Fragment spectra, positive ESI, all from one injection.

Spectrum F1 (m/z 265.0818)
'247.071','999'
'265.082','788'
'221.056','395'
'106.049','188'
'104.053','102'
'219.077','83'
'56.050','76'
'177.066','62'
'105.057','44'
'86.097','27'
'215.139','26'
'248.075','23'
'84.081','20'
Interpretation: C12H13N2O5+; most likely C12H12N2O5 as [M+H]+. No structure assigned. Retention 560 s.
Annotated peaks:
  m/z 56.050 C3H6N+
  m/z 177.066 C9H9N2O2+ (C3H4O3 lost)
  m/z 219.077 C11H11N2O3+ (CH2O2 lost)
  m/z 221.056 C10H9N2O4+ (C2H4O lost)
  m/z 247.071 C12H11N2O4+ (H2O lost)
  m/z 265.082 C12H13N2O5+ (precursor)
Ranked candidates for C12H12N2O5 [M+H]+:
  temodox, Cc1c(C(=O)OCCO)[n+]([O-])c2ccccc2[n+]1[O-], p=34%
  something else, p=66%

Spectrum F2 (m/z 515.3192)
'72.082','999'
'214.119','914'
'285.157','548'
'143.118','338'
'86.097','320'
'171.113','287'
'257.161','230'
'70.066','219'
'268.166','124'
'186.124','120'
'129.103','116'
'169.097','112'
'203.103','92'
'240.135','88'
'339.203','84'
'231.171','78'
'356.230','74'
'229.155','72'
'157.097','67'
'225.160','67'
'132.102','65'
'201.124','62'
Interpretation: C23H43N6O7+; most likely C23H42N6O7 as [M+H]+. No structure assigned. Retention 553 s.
Annotated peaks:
  m/z 70.066 C4H8N+
  m/z 72.082 C4H10N+
  m/z 86.097 C5H12N+
  m/z 129.103 C6H13N2O+
  m/z 132.102 C6H14NO2+
  m/z 143.118 C7H15N2O+
  m/z 157.097 C7H13N2O2+
  m/z 169.097 C8H13N2O2+
  m/z 171.113 C8H15N2O2+
  m/z 186.124 C8H16N3O2+
  m/z 201.124 C9H17N2O3+
  m/z 203.103 C8H15N2O4+
  m/z 214.119 C9H16N3O3+
  m/z 225.160 C12H21N2O2+
  m/z 229.155 C11H21N2O3+
  m/z 231.171 C11H23N2O3+
  m/z 240.135 C11H18N3O3+
  m/z 257.161 C11H21N4O3+
  m/z 268.166 C13H22N3O3+
  m/z 285.157 C12H21N4O4+
  m/z 339.203 C16H27N4O4+
  m/z 356.230 C16H30N5O4+

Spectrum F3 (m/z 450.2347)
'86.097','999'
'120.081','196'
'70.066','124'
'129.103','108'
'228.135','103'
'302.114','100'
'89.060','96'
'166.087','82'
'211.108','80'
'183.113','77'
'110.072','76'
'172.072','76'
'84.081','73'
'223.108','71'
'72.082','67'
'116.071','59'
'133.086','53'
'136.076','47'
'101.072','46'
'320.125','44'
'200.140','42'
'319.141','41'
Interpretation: C21H32N5O6+; most likely C21H31N5O6 as [M+H]+. No structure assigned. Retention 543 s.
Annotated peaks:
  m/z 70.066 C4H8N+
  m/z 72.082 C4H10N+
  m/z 84.081 C5H10N+
  m/z 86.097 C5H12N+
  m/z 101.072 C4H9N2O+
  m/z 110.072 C5H8N3+
  m/z 116.071 C5H10NO2+
  m/z 120.081 C8H10N+
  m/z 129.103 C6H13N2O+
  m/z 136.076 C8H10NO+
  m/z 166.087 C9H12NO2+
  m/z 172.072 C6H10N3O3+
  m/z 183.113 C9H15N2O2+
  m/z 200.140 C9H18N3O2+
  m/z 211.108 C10H15N2O3+
  m/z 223.108 C11H15N2O3+
  m/z 228.135 C10H18N3O3+
  m/z 302.114 C15H16N3O4+
  m/z 319.141 C15H19N4O4+
  m/z 320.125 C15H18N3O5+
Ranked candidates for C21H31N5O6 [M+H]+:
  CCC(C)C(N)C(=O)NC(CC(N)=O)C(=O)NCC(=O)NC(Cc1ccccc1)C(=O)O (in silico), p=17%
  something else, p=83%

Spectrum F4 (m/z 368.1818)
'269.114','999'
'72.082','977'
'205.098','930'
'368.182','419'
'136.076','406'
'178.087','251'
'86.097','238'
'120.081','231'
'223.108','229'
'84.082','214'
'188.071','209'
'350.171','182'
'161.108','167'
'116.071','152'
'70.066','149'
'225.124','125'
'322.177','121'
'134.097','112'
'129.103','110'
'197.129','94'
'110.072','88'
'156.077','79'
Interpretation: C17H26N3O6+; most likely C17H25N3O6 as [M+H]+. No structure assigned. Retention 550 s.
Annotated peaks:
  m/z 70.066 C4H8N+
  m/z 72.082 C4H10N+
  m/z 84.082 C5H10N+
  m/z 86.097 C5H12N+
  m/z 110.072 C5H8N3+
  m/z 116.071 C5H10NO2+
  m/z 120.081 C8H10N+
  m/z 129.103 C6H13N2O+
  m/z 134.097 C9H12N+
  m/z 136.076 C8H10NO+
  m/z 156.077 C6H10N3O2+
  m/z 161.108 C10H13N2+
  m/z 178.087 C10H12NO2+
  m/z 188.071 C11H10NO2+
  m/z 197.129 C10H17N2O2+
  m/z 205.098 C11H13N2O2+
  m/z 223.108 C11H15N2O3+
  m/z 225.124 C11H17N2O3+
  m/z 269.114 C12H17N2O5+ (C5H9NO lost)
  m/z 322.177 C16H24N3O4+ (CH2O2 lost)
  m/z 350.171 C17H24N3O5+ (H2O lost)
  m/z 368.182 C17H26N3O6+ (precursor)

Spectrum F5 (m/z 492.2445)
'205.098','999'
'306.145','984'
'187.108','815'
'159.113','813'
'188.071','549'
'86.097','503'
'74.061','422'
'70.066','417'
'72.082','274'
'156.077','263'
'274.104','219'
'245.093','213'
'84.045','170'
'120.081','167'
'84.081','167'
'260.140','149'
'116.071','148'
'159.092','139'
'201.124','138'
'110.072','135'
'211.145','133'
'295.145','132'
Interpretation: C23H34N5O7+; most likely C23H33N5O7 as [M+H]+. No structure assigned. Retention 554 s.
Annotated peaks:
  m/z 70.066 C4H8N+
  m/z 72.082 C4H10N+
  m/z 74.061 C3H8NO+
  m/z 84.045 C4H6NO+
  m/z 84.081 C5H10N+
  m/z 86.097 C5H12N+
  m/z 110.072 C5H8N3+
  m/z 116.071 C5H10NO2+
  m/z 120.081 C8H10N+
  m/z 156.077 C6H10N3O2+
  m/z 159.092 C10H11N2+
  m/z 159.113 C7H15N2O2+
  m/z 187.108 C8H15N2O3+
  m/z 188.071 C11H10NO2+
  m/z 201.124 C9H17N2O3+
  m/z 205.098 C11H13N2O2+
  m/z 211.145 C11H19N2O2+
  m/z 245.093 C13H13N2O3+
  m/z 260.140 C14H18N3O2+
  m/z 274.104 C10H16N3O6+
  m/z 295.145 C18H19N2O2+
  m/z 306.145 C15H20N3O4+
Ranked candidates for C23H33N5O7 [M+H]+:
  CC(C)C(NC(=O)C(N)CO)C(=O)NC(C(=O)NC(Cc1c[nH]c2ccccc12)C(=O)O)C(C)O (in silico), p=21%
  something else, p=79%

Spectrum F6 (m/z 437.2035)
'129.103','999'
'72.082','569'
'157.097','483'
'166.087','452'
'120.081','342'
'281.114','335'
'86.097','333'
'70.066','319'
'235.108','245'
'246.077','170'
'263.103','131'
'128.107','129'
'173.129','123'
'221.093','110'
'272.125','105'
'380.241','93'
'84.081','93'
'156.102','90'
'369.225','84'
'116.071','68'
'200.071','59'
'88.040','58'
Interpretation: C20H29N4O7+; most likely C20H28N4O7 as [M+H]+. No structure assigned. Retention 549 s.
Annotated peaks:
  m/z 70.066 C4H8N+
  m/z 72.082 C4H10N+
  m/z 84.081 C5H10N+
  m/z 86.097 C5H12N+
  m/z 88.040 C3H6NO2+
  m/z 116.071 C5H10NO2+
  m/z 120.081 C8H10N+
  m/z 128.107 C7H14NO+
  m/z 129.103 C6H13N2O+
  m/z 156.102 C8H14NO2+
  m/z 157.097 C7H13N2O2+
  m/z 166.087 C9H12NO2+
  m/z 173.129 C8H17N2O2+
  m/z 200.071 C12H10NO2+
  m/z 221.093 C11H13N2O3+
  m/z 235.108 C12H15N2O3+
  m/z 246.077 C13H12NO4+
  m/z 263.103 C13H15N2O4+
  m/z 272.125 C11H18N3O5+
  m/z 281.114 C13H17N2O5+
Ranked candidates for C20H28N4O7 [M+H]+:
  CC(C)C(NC(=O)CN)C(=O)NC(CC(=O)O)C(=O)NC(Cc1ccccc1)C(=O)O (in silico), p=15%
  something else, p=85%

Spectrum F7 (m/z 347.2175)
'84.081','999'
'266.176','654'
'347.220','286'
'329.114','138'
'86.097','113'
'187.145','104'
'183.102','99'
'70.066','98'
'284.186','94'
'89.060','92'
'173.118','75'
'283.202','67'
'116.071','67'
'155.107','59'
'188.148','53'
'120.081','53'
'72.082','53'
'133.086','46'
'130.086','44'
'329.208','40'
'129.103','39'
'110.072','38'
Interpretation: C16H31N2O6+; most likely C16H30N2O6 as [M+H]+. No structure assigned. Retention 560 s.
Annotated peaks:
  m/z 70.066 C4H8N+
  m/z 72.082 C4H10N+
  m/z 84.081 C5H10N+
  m/z 86.097 C5H12N+
  m/z 89.060 C4H9O2+
  m/z 116.071 C5H10NO2+
  m/z 120.081 C8H10N+
  m/z 130.086 C6H12NO2+
  m/z 133.086 C6H13O3+
  m/z 155.107 C9H15O2+
  m/z 173.118 C9H17O3+
  m/z 183.102 C10H15O3+
  m/z 187.145 C9H19N2O2+
  m/z 266.176 C15H24NO3+ (CH7NO3 lost)
  m/z 283.202 C15H27N2O3+ (CH2O2 + H2O lost)
  m/z 284.186 C15H26NO4+ (CH5NO2 lost)
  m/z 347.220 C16H31N2O6+ (precursor)

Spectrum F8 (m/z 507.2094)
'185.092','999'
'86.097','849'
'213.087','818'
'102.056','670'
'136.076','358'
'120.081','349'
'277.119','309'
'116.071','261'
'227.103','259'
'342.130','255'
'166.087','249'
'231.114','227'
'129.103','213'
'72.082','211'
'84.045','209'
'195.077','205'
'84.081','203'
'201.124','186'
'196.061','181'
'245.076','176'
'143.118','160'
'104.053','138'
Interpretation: C23H31N4O9+; most likely C23H30N4O9 as [M+H]+. No structure assigned. Retention 553 s.
Annotated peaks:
  m/z 72.082 C4H10N+
  m/z 84.045 C4H6NO+
  m/z 84.081 C5H10N+
  m/z 86.097 C5H12N+
  m/z 102.056 C4H8NO2+
  m/z 116.071 C5H10NO2+
  m/z 120.081 C8H10N+
  m/z 129.103 C6H13N2O+
  m/z 136.076 C8H10NO+
  m/z 143.118 C7H15N2O+
  m/z 166.087 C9H12NO2+
  m/z 185.092 C8H13N2O3+
  m/z 195.077 C9H11N2O3+
  m/z 196.061 C9H10NO4+
  m/z 201.124 C9H17N2O3+
  m/z 213.087 C9H13N2O4+
  m/z 227.103 C10H15N2O4+
  m/z 231.114 C13H15N2O2+
  m/z 277.119 C14H17N2O4+
  m/z 342.130 C14H20N3O7+

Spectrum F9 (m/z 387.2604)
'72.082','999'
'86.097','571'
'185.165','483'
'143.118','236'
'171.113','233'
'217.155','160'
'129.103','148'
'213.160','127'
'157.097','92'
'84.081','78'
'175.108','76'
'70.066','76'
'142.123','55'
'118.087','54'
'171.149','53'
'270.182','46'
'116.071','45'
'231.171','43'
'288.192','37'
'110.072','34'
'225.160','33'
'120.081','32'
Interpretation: C18H35N4O5+; most likely C18H34N4O5 as [M+H]+. No structure assigned. Class: Polypeptides. Retention 548 s.
Annotated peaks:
  m/z 70.066 C4H8N+
  m/z 72.082 C4H10N+
  m/z 84.081 C5H10N+
  m/z 86.097 C5H12N+
  m/z 116.071 C5H10NO2+
  m/z 118.087 C5H12NO2+
  m/z 129.103 C6H13N2O+
  m/z 142.123 C8H16NO+
  m/z 143.118 C7H15N2O+
  m/z 157.097 C7H13N2O2+
  m/z 171.113 C8H15N2O2+
  m/z 171.149 C9H19N2O+
  m/z 175.108 C7H15N2O3+
  m/z 185.165 C10H21N2O+
  m/z 213.160 C11H21N2O2+
  m/z 217.155 C10H21N2O3+
  m/z 231.171 C11H23N2O3+
  m/z 270.182 C13H24N3O3+

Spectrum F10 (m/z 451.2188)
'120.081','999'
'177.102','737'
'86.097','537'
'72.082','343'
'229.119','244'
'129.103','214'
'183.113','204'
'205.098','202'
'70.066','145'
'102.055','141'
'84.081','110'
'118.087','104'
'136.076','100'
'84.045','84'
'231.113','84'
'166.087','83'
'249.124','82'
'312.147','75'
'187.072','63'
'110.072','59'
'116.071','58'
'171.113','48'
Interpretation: C21H31N4O7+; most likely C21H30N4O7 as [M+H]+. No structure assigned. Class: Polypeptides. Retention 554 s.
Annotated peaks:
  m/z 70.066 C4H8N+
  m/z 72.082 C4H10N+
  m/z 84.045 C4H6NO+
  m/z 84.081 C5H10N+
  m/z 86.097 C5H12N+
  m/z 102.055 C4H8NO2+
  m/z 110.072 C5H8N3+
  m/z 116.071 C5H10NO2+
  m/z 118.087 C5H12NO2+
  m/z 120.081 C8H10N+
  m/z 129.103 C6H13N2O+
  m/z 136.076 C8H10NO+
  m/z 166.087 C9H12NO2+
  m/z 171.113 C8H15N2O2+
  m/z 177.102 C10H13N2O+
  m/z 183.113 C9H15N2O2+
  m/z 187.072 C7H11N2O4+
  m/z 205.098 C11H13N2O2+
  m/z 229.119 C10H17N2O4+
  m/z 231.113 C13H15N2O2+
  m/z 249.124 C13H17N2O3+
Ranked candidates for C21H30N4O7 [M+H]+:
  CCC(C)C(NC(=O)C(CC(=O)O)NC(=O)CNC(=O)C(N)Cc1ccccc1)C(=O)O (in silico), p=12%
  CC(C)CC(NC(=O)C(CC(=O)O)NC(=O)CNC(=O)C(N)Cc1ccccc1)C(=O)O (in silico), p=3%
  something else, p=85%

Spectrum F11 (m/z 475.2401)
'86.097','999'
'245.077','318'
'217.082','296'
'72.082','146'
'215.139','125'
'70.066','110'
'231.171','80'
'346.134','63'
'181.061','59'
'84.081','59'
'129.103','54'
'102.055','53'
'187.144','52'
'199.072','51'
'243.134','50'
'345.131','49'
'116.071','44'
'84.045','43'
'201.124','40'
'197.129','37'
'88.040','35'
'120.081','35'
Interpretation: C20H35N4O9+; most likely C20H34N4O9 as [M+H]+. No structure assigned. Retention 539 s.
Annotated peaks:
  m/z 70.066 C4H8N+
  m/z 72.082 C4H10N+
  m/z 84.045 C4H6NO+
  m/z 84.081 C5H10N+
  m/z 86.097 C5H12N+
  m/z 102.055 C4H8NO2+
  m/z 116.071 C5H10NO2+
  m/z 129.103 C6H13N2O+
  m/z 181.061 C8H9N2O3+
  m/z 187.144 C9H19N2O2+
  m/z 199.072 C8H11N2O4+
  m/z 201.124 C9H17N2O3+
  m/z 215.139 C10H19N2O3+
  m/z 217.082 C8H13N2O5+
  m/z 231.171 C11H23N2O3+
  m/z 243.134 C11H19N2O4+
  m/z 245.077 C9H13N2O6+
  m/z 345.131 C14H21N2O8+

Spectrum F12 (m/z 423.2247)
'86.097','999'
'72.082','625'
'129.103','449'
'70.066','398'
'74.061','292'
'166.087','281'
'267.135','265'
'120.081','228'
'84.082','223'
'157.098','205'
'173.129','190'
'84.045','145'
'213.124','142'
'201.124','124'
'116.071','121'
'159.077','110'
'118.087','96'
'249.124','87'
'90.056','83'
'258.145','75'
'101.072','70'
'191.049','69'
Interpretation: C20H31N4O6+; most likely C20H30N4O6 as [M+H]+. No structure assigned. Retention 550 s.
Annotated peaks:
  m/z 70.066 C4H8N+
  m/z 72.082 C4H10N+
  m/z 74.061 C3H8NO+
  m/z 84.045 C4H6NO+
  m/z 84.082 C5H10N+
  m/z 86.097 C5H12N+
  m/z 90.056 C3H8NO2+
  m/z 101.072 C4H9N2O+
  m/z 116.071 C5H10NO2+
  m/z 118.087 C5H12NO2+
  m/z 120.081 C8H10N+
  m/z 129.103 C6H13N2O+
  m/z 157.098 C7H13N2O2+
  m/z 159.077 C6H11N2O3+
  m/z 166.087 C9H12NO2+
  m/z 173.129 C8H17N2O2+
  m/z 201.124 C9H17N2O3+
  m/z 213.124 C10H17N2O3+
  m/z 249.124 C13H17N2O3+
  m/z 258.145 C11H20N3O4+
  m/z 267.135 C13H19N2O4+
Ranked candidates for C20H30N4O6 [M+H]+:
  CC(C)C(NC(=O)CN)C(=O)NC(C(=O)NC(Cc1ccccc1)C(=O)O)C(C)O (in silico), p=11%
  something else, p=89%

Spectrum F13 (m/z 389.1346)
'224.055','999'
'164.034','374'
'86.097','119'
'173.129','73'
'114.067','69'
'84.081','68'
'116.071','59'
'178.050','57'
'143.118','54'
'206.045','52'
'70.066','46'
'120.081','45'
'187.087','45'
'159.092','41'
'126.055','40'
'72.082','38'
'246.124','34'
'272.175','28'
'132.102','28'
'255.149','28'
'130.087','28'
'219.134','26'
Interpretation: C19H21N2O7+; most likely C19H20N2O7 as [M+H]+. No structure assigned. Retention 556 s.
Annotated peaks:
  m/z 70.066 C4H8N+
  m/z 84.081 C5H10N+
  m/z 86.097 C5H12N+
  m/z 116.071 C5H10NO2+
  m/z 120.081 C8H10N+
  m/z 143.118 C7H15N2O+
  m/z 159.092 C10H11N2+
  m/z 164.034 C8H6NO3+
  m/z 178.050 C9H8NO3+
  m/z 187.087 C11H11N2O+
  m/z 206.045 C10H8NO4+
  m/z 224.055 C10H10NO5+

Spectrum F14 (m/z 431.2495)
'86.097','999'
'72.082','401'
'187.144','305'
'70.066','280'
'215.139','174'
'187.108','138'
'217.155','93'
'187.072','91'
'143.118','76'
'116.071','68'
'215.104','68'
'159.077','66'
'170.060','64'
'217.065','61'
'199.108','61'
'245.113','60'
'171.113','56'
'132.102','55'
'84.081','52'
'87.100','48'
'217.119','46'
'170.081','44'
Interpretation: C19H35N4O7+; most likely C19H34N4O7 as [M+H]+. No structure assigned. Retention 546 s.
Annotated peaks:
  m/z 70.066 C4H8N+
  m/z 72.082 C4H10N+
  m/z 84.081 C5H10N+
  m/z 86.097 C5H12N+
  m/z 116.071 C5H10NO2+
  m/z 132.102 C6H14NO2+
  m/z 143.118 C7H15N2O+
  m/z 159.077 C6H11N2O3+
  m/z 170.060 C11H8NO+
  m/z 170.081 C8H12NO3+
  m/z 171.113 C8H15N2O2+
  m/z 187.072 C7H11N2O4+
  m/z 187.108 C8H15N2O3+
  m/z 187.144 C9H19N2O2+
  m/z 199.108 C9H15N2O3+
  m/z 215.104 C9H15N2O4+
  m/z 215.139 C10H19N2O3+
  m/z 217.119 C9H17N2O4+
  m/z 217.155 C10H21N2O3+
  m/z 245.113 C10H17N2O5+

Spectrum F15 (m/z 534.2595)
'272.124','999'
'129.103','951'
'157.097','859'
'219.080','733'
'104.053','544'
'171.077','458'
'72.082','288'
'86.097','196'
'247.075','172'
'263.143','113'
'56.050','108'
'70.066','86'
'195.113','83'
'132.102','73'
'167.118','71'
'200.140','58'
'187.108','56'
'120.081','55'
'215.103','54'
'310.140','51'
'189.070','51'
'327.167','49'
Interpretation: C22H40N5O8S+; most likely C22H39N5O8S as [M+H]+. No structure assigned. Retention 562 s.
Annotated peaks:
  m/z 56.050 C3H6N+
  m/z 70.066 C4H8N+
  m/z 72.082 C4H10N+
  m/z 86.097 C5H12N+
  m/z 104.053 C4H10NS+
  m/z 120.081 C8H10N+
  m/z 129.103 C6H13N2O+
  m/z 132.102 C6H14NO2+
  m/z 157.097 C7H13N2O2+
  m/z 167.118 C9H15N2O+
  m/z 171.077 C7H11N2O3+
  m/z 187.108 C8H15N2O3+
  m/z 195.113 C10H15N2O2+
  m/z 200.140 C9H18N3O2+
  m/z 215.103 C9H15N2O4+
  m/z 272.124 C11H18N3O5+
  m/z 310.140 C14H20N3O5+
  m/z 327.167 C14H23N4O5+

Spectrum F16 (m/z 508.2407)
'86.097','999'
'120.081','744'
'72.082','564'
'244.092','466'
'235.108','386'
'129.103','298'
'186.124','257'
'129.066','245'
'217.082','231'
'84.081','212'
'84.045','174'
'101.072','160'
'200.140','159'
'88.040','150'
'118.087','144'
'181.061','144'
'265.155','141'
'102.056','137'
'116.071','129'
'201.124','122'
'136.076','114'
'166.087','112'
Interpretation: C23H34N5O8+; most likely C23H33N5O8 as [M+H]+. No structure assigned. Retention 548 s.
Annotated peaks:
  m/z 72.082 C4H10N+
  m/z 84.045 C4H6NO+
  m/z 84.081 C5H10N+
  m/z 86.097 C5H12N+
  m/z 88.040 C3H6NO2+
  m/z 101.072 C4H9N2O+
  m/z 102.056 C4H8NO2+
  m/z 116.071 C5H10NO2+
  m/z 118.087 C5H12NO2+
  m/z 120.081 C8H10N+
  m/z 129.066 C5H9N2O2+
  m/z 129.103 C6H13N2O+
  m/z 136.076 C8H10NO+
  m/z 166.087 C9H12NO2+
  m/z 181.061 C8H9N2O3+
  m/z 186.124 C8H16N3O2+
  m/z 200.140 C9H18N3O2+
  m/z 201.124 C9H17N2O3+
  m/z 235.108 C12H15N2O3+
  m/z 265.155 C14H21N2O3+

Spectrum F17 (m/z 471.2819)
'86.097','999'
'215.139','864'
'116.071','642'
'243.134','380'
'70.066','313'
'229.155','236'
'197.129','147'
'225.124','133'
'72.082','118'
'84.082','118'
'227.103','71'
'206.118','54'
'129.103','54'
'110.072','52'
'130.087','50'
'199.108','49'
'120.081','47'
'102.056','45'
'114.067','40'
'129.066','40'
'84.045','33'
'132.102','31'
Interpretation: Composition C22H39N4O7+; not identified further. Retention 556 s.
Annotated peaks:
  m/z 70.066 C4H8N+
  m/z 72.082 C4H10N+
  m/z 84.082 C5H10N+
  m/z 86.097 C5H12N+
  m/z 102.056 C4H8NO2+
  m/z 110.072 C5H8N3+
  m/z 114.067 C4H8N3O+
  m/z 116.071 C5H10NO2+
  m/z 120.081 C8H10N+
  m/z 129.103 C6H13N2O+
  m/z 130.087 C6H12NO2+
  m/z 197.129 C10H17N2O2+
  m/z 199.108 C9H15N2O3+
  m/z 206.118 C12H16NO2+
  m/z 215.139 C10H19N2O3+
  m/z 225.124 C11H17N2O3+
  m/z 227.103 C10H15N2O4+
  m/z 229.155 C11H21N2O3+
  m/z 243.134 C11H19N2O4+

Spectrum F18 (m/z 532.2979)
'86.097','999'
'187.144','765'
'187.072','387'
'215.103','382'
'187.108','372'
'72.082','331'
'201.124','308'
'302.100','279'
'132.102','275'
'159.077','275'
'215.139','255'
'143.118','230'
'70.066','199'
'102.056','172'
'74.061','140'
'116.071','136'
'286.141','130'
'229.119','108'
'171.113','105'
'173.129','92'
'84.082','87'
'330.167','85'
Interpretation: C23H42N5O9+; most likely C23H41N5O9 as [M+H]+. No structure assigned. Retention 551 s.
Annotated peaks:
  m/z 70.066 C4H8N+
  m/z 72.082 C4H10N+
  m/z 74.061 C3H8NO+
  m/z 84.082 C5H10N+
  m/z 86.097 C5H12N+
  m/z 102.056 C4H8NO2+
  m/z 116.071 C5H10NO2+
  m/z 132.102 C6H14NO2+
  m/z 143.118 C7H15N2O+
  m/z 159.077 C6H11N2O3+
  m/z 171.113 C8H15N2O2+
  m/z 173.129 C8H17N2O2+
  m/z 187.072 C7H11N2O4+
  m/z 187.108 C8H15N2O3+
  m/z 187.144 C9H19N2O2+
  m/z 201.124 C9H17N2O3+
  m/z 215.103 C9H15N2O4+
  m/z 229.119 C10H17N2O4+
  m/z 286.141 C12H20N3O5+
  m/z 302.100 C11H16N3O7+
  m/z 330.167 C14H24N3O6+

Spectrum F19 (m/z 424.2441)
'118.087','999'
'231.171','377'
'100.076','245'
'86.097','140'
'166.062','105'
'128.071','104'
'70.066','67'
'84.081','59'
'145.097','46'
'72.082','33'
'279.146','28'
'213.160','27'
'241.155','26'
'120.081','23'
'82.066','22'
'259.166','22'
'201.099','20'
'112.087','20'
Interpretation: C21H34N3O6+; most likely C21H33N3O6 as [M+H]+. No structure assigned. Retention 558 s.
Annotated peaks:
  m/z 70.066 C4H8N+
  m/z 84.081 C5H10N+
  m/z 86.097 C5H12N+
  m/z 100.076 C5H10NO+
  m/z 118.087 C5H12NO2+
  m/z 128.071 C6H10NO2+
  m/z 145.097 C6H13N2O2+
  m/z 166.062 C7H8N3O2+
  m/z 231.171 C11H23N2O3+

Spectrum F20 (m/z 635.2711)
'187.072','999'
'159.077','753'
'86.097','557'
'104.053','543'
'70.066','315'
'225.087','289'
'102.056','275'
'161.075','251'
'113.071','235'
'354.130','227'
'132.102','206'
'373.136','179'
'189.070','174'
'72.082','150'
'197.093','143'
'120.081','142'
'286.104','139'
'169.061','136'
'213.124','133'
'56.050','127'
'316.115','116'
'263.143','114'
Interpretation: C25H43N6O11S+; most likely C25H42N6O11S as [M+H]+. No structure assigned. Retention 561 s.
Annotated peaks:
  m/z 56.050 C3H6N+
  m/z 70.066 C4H8N+
  m/z 72.082 C4H10N+
  m/z 86.097 C5H12N+
  m/z 102.056 C4H8NO2+
  m/z 104.053 C4H10NS+
  m/z 113.071 C5H9N2O+
  m/z 120.081 C8H10N+
  m/z 132.102 C6H14NO2+
  m/z 159.077 C6H11N2O3+
  m/z 161.075 C6H13N2OS+
  m/z 169.061 C7H9N2O3+
  m/z 187.072 C7H11N2O4+
  m/z 197.093 C9H13N2O3+
  m/z 213.124 C10H17N2O3+
  m/z 225.087 C10H13N2O4+
  m/z 286.104 C11H16N3O6+
  m/z 354.130 C15H20N3O7+
  m/z 373.136 C14H21N4O8+

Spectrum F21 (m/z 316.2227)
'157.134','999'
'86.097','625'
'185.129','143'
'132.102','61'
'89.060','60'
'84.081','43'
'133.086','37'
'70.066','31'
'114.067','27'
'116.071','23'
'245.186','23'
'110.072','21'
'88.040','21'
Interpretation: C15H30N3O4+; most likely C15H29N3O4 as [M+H]+. No structure assigned. Retention 543 s.
Annotated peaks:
  m/z 84.081 C5H10N+
  m/z 86.097 C5H12N+
  m/z 132.102 C6H14NO2+
  m/z 157.134 C8H17N2O+
  m/z 185.129 C9H17N2O2+
Ranked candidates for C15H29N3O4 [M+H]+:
  Ala-Ile-Ile, CCC(C)C(NC(=O)C(NC(=O)C(C)N)C(C)CC)C(=O)O, p=8%
  Ala-Ile-Leu, CCC(C)C(NC(=O)C(C)N)C(=O)NC(CC(C)C)C(=O)O, p=6%
  Ala-Leu-Ile, CCC(C)C(NC(=O)C(CC(C)C)NC(=O)C(C)N)C(=O)O, p=5%
  Ala-Leu-Leu, CC(C)CC(NC(=O)C(CC(C)C)NC(=O)C(C)N)C(=O)O, p=3%
  something else, p=78%

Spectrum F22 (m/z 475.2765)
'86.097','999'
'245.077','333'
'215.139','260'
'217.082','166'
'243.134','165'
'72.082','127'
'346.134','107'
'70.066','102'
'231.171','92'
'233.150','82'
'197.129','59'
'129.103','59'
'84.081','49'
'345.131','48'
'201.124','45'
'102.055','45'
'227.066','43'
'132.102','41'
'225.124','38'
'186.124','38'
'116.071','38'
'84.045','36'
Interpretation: C21H39N4O8+; most likely C21H38N4O8 as [M+H]+. No structure assigned. Retention 538 s.
Annotated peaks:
  m/z 70.066 C4H8N+
  m/z 72.082 C4H10N+
  m/z 84.081 C5H10N+
  m/z 86.097 C5H12N+
  m/z 102.055 C4H8NO2+
  m/z 129.103 C6H13N2O+
  m/z 132.102 C6H14NO2+
  m/z 197.129 C10H17N2O2+
  m/z 201.124 C9H17N2O3+
  m/z 215.139 C10H19N2O3+
  m/z 217.082 C8H13N2O5+
  m/z 227.066 C9H11N2O5+
  m/z 231.171 C11H23N2O3+
  m/z 233.150 C10H21N2O4+
  m/z 243.134 C11H19N2O4+
  m/z 245.077 C9H13N2O6+
  m/z 345.131 C14H21N2O8+

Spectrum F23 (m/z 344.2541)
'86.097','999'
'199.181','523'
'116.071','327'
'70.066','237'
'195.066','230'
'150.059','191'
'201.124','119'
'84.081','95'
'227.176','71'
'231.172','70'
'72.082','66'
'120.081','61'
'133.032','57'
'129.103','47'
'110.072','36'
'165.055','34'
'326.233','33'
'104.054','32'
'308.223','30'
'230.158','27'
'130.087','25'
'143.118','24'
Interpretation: C17H34N3O4+; most likely C17H33N3O4 as [M+H]+. No structure assigned. Retention 547 s.
Annotated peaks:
  m/z 70.066 C4H8N+
  m/z 72.082 C4H10N+
  m/z 84.081 C5H10N+
  m/z 86.097 C5H12N+
  m/z 116.071 C5H10NO2+
  m/z 120.081 C8H10N+
  m/z 129.103 C6H13N2O+
  m/z 199.181 C11H23N2O+
  m/z 201.124 C9H17N2O3+
  m/z 227.176 C12H23N2O2+
  m/z 231.172 C11H23N2O3+

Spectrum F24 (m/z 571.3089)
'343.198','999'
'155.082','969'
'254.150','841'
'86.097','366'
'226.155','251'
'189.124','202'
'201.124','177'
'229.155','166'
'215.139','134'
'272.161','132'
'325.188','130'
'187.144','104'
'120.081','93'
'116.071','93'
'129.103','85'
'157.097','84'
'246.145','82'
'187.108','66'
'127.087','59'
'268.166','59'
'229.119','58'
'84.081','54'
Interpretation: C25H43N6O9+; most likely C25H42N6O9 as [M+H]+. No structure assigned. Class: Polypeptides. Retention 555 s.
Annotated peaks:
  m/z 84.081 C5H10N+
  m/z 86.097 C5H12N+
  m/z 116.071 C5H10NO2+
  m/z 120.081 C8H10N+
  m/z 127.087 C6H11N2O+
  m/z 129.103 C6H13N2O+
  m/z 155.082 C7H11N2O2+
  m/z 157.097 C7H13N2O2+
  m/z 187.108 C8H15N2O3+
  m/z 187.144 C9H19N2O2+
  m/z 189.124 C8H17N2O3+
  m/z 201.124 C9H17N2O3+
  m/z 215.139 C10H19N2O3+
  m/z 226.155 C11H20N3O2+
  m/z 229.119 C10H17N2O4+
  m/z 229.155 C11H21N2O3+
  m/z 246.145 C10H20N3O4+
  m/z 254.150 C12H20N3O3+
  m/z 268.166 C13H22N3O3+
  m/z 272.161 C12H22N3O4+

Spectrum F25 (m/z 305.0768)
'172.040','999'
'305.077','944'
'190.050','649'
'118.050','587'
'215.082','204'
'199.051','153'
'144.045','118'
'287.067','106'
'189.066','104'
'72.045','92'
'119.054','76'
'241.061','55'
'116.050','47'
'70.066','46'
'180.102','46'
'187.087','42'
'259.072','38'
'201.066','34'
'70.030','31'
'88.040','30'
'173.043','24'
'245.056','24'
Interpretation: C14H13N2O6+; most likely C14H12N2O6 as [M+H]+. No structure assigned. Retention 563 s.
Annotated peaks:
  m/z 70.066 C4H8N+
  m/z 72.045 C3H6NO+
  m/z 116.050 C8H6N+
  m/z 118.050 C4H8NO3+
  m/z 144.045 C9H6NO+
  m/z 172.040 C10H6NO2+
  m/z 187.087 C11H11N2O+
  m/z 189.066 C10H9N2O2+
  m/z 190.050 C10H8NO3+
  m/z 199.051 C11H7N2O2+
  m/z 215.082 C12H11N2O2+ (C2H2O4 lost)
  m/z 241.061 C13H9N2O3+ (CH2O2 + H2O lost)
  m/z 287.067 C14H11N2O5+ (H2O lost)
  m/z 305.077 C14H13N2O6+ (precursor)
Ranked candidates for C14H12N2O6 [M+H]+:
  2-(2-oxo-1,2-dihydroquinoline-4-carboxamido)succinic acid, O=C(O)CC(NC(=O)c1cc(O)nc2ccccc12)C(=O)O, p=17%
  something else, p=83%

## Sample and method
Sample origin: Mus musculus
Mass spectrometer: Q-Exactive
Study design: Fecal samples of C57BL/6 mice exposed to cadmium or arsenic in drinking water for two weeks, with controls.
Method: nanoLC Q-Exactive positive DDA
Medium: drinking water
Material: feces
Time: 2 weeks exposure
Strain: C57BL/6
Study: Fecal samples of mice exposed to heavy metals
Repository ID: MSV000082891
